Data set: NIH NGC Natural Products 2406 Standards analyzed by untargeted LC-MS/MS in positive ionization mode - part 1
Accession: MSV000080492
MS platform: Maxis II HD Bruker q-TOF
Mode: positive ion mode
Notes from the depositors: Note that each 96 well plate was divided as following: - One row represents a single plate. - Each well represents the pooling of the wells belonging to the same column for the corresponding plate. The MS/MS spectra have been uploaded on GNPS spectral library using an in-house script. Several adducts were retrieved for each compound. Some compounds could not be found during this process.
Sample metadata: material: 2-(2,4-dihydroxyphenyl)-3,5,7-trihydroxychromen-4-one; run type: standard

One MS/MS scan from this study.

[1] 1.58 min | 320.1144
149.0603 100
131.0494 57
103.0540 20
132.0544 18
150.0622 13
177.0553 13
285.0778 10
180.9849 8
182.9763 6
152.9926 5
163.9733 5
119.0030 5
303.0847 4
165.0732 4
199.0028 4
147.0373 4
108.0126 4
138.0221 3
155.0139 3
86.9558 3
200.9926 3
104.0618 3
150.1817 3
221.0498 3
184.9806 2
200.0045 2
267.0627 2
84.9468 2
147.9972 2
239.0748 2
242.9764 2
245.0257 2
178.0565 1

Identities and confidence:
1 (320.1144): The ion is C16H18NO6+.
Fragment ions: 303.0847 C16H15O6+ (NH3 lost); 285.0778 C16H13O5+ (H2O + NH3 lost); 177.0553 C10H9O3+; 149.0603 C9H9O2+; 131.0494 C9H7O+; 103.0540 C8H7+
